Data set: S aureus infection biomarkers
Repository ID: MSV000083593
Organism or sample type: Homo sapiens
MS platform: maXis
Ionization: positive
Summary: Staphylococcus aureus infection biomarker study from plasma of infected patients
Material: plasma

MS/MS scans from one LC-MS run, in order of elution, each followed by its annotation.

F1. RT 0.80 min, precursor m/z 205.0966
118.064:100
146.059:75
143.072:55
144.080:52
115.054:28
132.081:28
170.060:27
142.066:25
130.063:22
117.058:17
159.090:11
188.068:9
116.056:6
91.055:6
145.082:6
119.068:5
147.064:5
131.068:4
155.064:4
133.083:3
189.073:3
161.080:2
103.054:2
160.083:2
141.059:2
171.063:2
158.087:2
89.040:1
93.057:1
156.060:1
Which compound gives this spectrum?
[M+H]+, C11H12N2O2, OC(=O)C(N)Cc1c[nH]c2ccccc12, Tryptophan [level 2].
Assigned peaks: 115.054 C9H7+ loss of C2H6N2O2; 118.064 C8H8N+ (piece *c1c[nH]c2ccccc12); 132.081 C9H10N+ (piece *Cc1c[nH]c2ccccc12); 143.072 C10H9N+•; 144.080 C10H10N+ loss of CH3NO2; 146.059 C9H8NO+ loss of C2H5NO; 159.090 C10H11N2+ tryptophan immonium; 170.060 C11H8NO+ loss of H2O + NH3

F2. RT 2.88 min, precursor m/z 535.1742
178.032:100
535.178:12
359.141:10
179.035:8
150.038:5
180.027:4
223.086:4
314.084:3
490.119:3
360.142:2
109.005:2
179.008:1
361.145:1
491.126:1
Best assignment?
C25H31N2O9S+; most likely C25H30N2O9S as [M+H]+. No structure assigned. Likely class: Benzothiazepines.
Chance of each structure for C25H30N2O9S [M+H]+: 16% CN(C)CCN1C(=O)C(OC2OC(C(=O)O)C(O)C(O)C2O)C(c2ccc(O)cc2)Sc2ccccc21 (in silico); 84% none of these
Assigned peaks: 150.038 C8H8NS+; 178.032 C9H8NOS+; 359.141 C19H23N2O3S+; 535.178 C25H31N2O9S+ (precursor)

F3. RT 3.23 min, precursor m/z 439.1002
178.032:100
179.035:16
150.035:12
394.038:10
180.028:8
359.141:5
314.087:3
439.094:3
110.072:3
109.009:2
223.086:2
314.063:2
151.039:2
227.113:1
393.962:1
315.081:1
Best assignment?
C19H23N2O6S2+; most likely C19H22N2O6S2 as [M+H]+. No structure assigned.
Chance of each structure for C19H22N2O6S2 [M+H]+: 18% CN(C)CCN1C(=O)C(OS(=O)(=O)O)C(c2ccc(O)cc2)Sc2ccccc21 (in silico); 3% CN(C)CCN1C(=O)C(O)C(c2ccc(OS(=O)(=O)O)cc2)Sc2ccccc21 (in silico); 79% none of these
Assigned peaks: 178.032 C9H8NOS+; 180.028 C8H6NO4+; 359.141 C19H23N2O3S+ loss of SO3; 394.038 C17H16NO6S2+ loss of C2H7N; 439.094 C19H23N2O6S2+ (precursor)

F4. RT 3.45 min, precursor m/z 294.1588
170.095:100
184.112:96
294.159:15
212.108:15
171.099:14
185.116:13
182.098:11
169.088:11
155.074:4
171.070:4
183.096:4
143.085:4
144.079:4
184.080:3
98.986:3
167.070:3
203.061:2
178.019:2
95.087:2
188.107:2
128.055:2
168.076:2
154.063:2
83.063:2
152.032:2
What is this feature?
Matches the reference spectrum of ondansetron. Formula C18H19N3O, ion [M+H]+, structure Cc1nccn1CC1CCc2c(c3ccccc3n2C)C1=O.
Assigned peaks: 143.085 C11H11+; 169.088 C12H11N+•; 170.095 C12H12N+; 184.112 C13H14N+; 294.159 C18H20N3O+ (precursor)

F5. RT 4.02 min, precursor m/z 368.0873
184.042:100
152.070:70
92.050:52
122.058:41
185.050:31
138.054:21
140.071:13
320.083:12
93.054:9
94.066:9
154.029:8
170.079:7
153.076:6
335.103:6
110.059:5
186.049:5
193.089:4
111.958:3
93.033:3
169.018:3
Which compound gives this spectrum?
C16H15F2N3O3S, seen as [M+H]+. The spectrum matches Pantoprazole sulfide, COc1ccnc(CSc2nc3cc(OC(F)F)ccc3[nH]2)c1OC (MSI level 2).
Assigned peaks: 94.066 C3H9FNO+; 138.054 C7H8NO2+ (piece *c1nccc(OC)c1OC); 152.070 C8H10NO2+ (piece *Cc1nccc(OC)c1OC); 185.050 C11H6FN2+; 320.083 C15H12F2N3O3+ loss of CH4S
